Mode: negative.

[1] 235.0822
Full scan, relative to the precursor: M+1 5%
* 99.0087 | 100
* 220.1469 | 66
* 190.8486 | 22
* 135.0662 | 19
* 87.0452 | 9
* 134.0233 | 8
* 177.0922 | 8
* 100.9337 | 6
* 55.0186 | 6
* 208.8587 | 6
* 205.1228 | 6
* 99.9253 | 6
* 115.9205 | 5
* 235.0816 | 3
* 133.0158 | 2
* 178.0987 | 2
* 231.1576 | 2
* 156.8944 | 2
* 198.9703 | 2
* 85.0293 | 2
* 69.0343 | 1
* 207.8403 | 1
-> Ion C9H15O7-, likely [M-H]- of C9H16O7; structure open. (p = 0.99). Retention 316 s. CE 40.
Chance of each structure for C9H16O7 [M-H]-: O=C(O)CCC(=O)OCC(CO)(CO)CO, p=43%; something else, p=57%
Peak formulas, by exact mass: 235.0816 = precursor; 135.0662 = C5H11O4-; 99.0087 = C4H3O3-; 87.0452 = C4H7O2-; 55.0186 = C3H3O-

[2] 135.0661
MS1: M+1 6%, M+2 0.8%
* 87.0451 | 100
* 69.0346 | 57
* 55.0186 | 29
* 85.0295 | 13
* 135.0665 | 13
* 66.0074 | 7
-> The ion is C5H11O4-. Possibly formed in the source. (p = 1.00). Retention 283 s. CE 40.
Peak formulas, by exact mass: 135.0665 = precursor; 87.0451 = C4H7O2- (CH4O2 lost); 85.0295 = C4H5O2- (CH6O2 lost); 69.0346 = C4H5O- (CH6O3 lost); 55.0186 = C3H3O- (C2H8O3 lost)

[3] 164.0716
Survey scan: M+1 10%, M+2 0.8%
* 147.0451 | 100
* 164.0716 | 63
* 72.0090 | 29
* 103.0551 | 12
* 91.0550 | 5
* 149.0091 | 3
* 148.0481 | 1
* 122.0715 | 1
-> C9H11NO2, seen as [M-H]-; assigned to Phenylalanine, NC(Cc1ccccc1)C(=O)O. Likely class: Carboxylic acids and derivatives. (p = 0.97). Retention 314 s. CE 40.
Chance of each structure for C9H11NO2 [M-H]-: Phenylalanine, NC(Cc1ccccc1)C(=O)O, p=97%; something else, p=3%
Peak formulas, by exact mass: 164.0716 = precursor; 147.0451 = C9H7O2- (NH3 lost); 103.0551 = C8H7- (CH3NO2 lost); 91.0550 = C7H7- from *Cc1ccccc1; 72.0090 = C2H2NO2- (C7H8 lost)

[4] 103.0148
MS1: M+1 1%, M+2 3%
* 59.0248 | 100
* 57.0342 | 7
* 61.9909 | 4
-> Ion C2H3N2O3-, likely [M-H]- of C2H4N2O3; structure open. (p = 0.92). Retention 310 s. CE 40.

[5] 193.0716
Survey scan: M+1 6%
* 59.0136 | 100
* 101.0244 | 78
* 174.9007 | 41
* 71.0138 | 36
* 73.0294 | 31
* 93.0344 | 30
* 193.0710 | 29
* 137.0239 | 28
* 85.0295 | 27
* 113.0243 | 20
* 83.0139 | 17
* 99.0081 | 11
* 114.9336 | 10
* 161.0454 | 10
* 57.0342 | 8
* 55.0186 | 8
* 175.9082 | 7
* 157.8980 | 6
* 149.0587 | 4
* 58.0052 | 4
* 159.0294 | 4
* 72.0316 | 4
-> The ion is C7H13O6-. Likely class: Organooxygen compounds. (p = 1.00). Retention 312 s. CE 40.
Chance of each structure for C7H14O6 [M-H]-: Methyl beta-galactoside, COC1OC(CO)C(O)C(O)C1O, p=23%; Methyl alpha-glucofuranoside, COC1OC(C(O)CO)C(O)C1O, p=11%; 2-(2-hydroxyethoxy)-5-(hydroxymethyl)oxolane-3,4-diol, OCCOC1OC(CO)C(O)C1O, p=4%; methyl alpha-fructofuranoside, COC1(CO)OC(CO)C(O)C1O, p=3%; something else, p=59%
Peak formulas, by exact mass: 193.0710 = precursor; 161.0454 = C6H9O5- (CH4O lost); 113.0243 = C5H5O3- (C2H8O3 lost); 101.0244 = C4H5O3- (C3H8O3 lost); 99.0081 = C4H3O3- (C3H10O3 lost); 93.0344 = C6H5O-; 85.0295 = C4H5O2-; 83.0139 = C4H3O2-; 73.0294 = C3H5O2-; 71.0138 = C3H3O2-; 59.0136 = C2H3O2-; 57.0342 = C3H5O-; 55.0186 = C3H3O-

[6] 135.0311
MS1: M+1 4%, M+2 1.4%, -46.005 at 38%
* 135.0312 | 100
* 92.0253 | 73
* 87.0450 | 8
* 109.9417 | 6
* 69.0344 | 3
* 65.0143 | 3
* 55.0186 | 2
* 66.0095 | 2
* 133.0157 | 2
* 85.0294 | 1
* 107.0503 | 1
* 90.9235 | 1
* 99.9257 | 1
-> The ion is C5H3N4O-. (p = 1.00). Retention 303 s. CE 40.
Peak formulas, by exact mass: 135.0312 = precursor; 92.0253 = C4H2N3- (HNCO lost)

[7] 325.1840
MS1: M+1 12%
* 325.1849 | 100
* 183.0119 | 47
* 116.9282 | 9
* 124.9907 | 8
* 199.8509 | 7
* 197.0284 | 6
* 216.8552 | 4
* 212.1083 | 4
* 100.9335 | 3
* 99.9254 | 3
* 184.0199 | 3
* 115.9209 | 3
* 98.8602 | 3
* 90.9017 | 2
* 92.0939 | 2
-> Ion C18H29O3S-, likely [M-H]- of C18H30O3S; structure open. Likely class: Benzene and substituted derivatives. (p = 0.97). Retention 297 s. CE 40.
Chance of each structure for C18H30O3S [M-H]-: Dodecylbenzenesulfonic acid, CCCCCCCCCCCCc1ccc(S(=O)(=O)O)cc1, p=30%; 4-dodecan-3-ylbenzenesulfonic acid, CCCCCCCCCC(CC)c1ccc(S(=O)(=O)O)cc1, p=8%; something else, p=62%
Peak formulas, by exact mass: 325.1849 = precursor; 197.0284 = C9H9O3S-; 183.0119 = C8H7O3S-

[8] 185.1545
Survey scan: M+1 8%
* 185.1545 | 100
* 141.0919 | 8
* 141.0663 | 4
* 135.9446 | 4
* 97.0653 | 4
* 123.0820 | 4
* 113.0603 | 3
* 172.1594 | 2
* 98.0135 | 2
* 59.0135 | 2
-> Ion C11H21O2-, likely [M-H]- of C11H22O2; structure open. (p = 0.96). Retention 300 s. CE 40.
Peak formulas, by exact mass: 185.1545 = precursor; 141.0919 = C8H13O2- (C3H8 lost); 123.0820 = C8H11O- (C3H10O lost); 113.0603 = C6H9O2- (C5H12 lost); 97.0653 = C6H9O- (C5H12O lost); 59.0135 = C2H3O2-

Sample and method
Instrument: Thermo Q Exactive HF-X Orbitrap
Preparation in this study: Tissue (10 mg) extracted in 80% methanol with heavy-labelled internal standards; HILIC ZIC-pHILIC pH 9; Q Exactive HF-X, positive/negative polarity switching, full MS; pooled QC injected regularly.
Sample: run type: pooled QC; method: data-dependent MS/MS, negative mode; material: Brain; chromatography: HILIC; SeQuant ZIC- pHILIC (150 x 2.1mm,5um)
Title: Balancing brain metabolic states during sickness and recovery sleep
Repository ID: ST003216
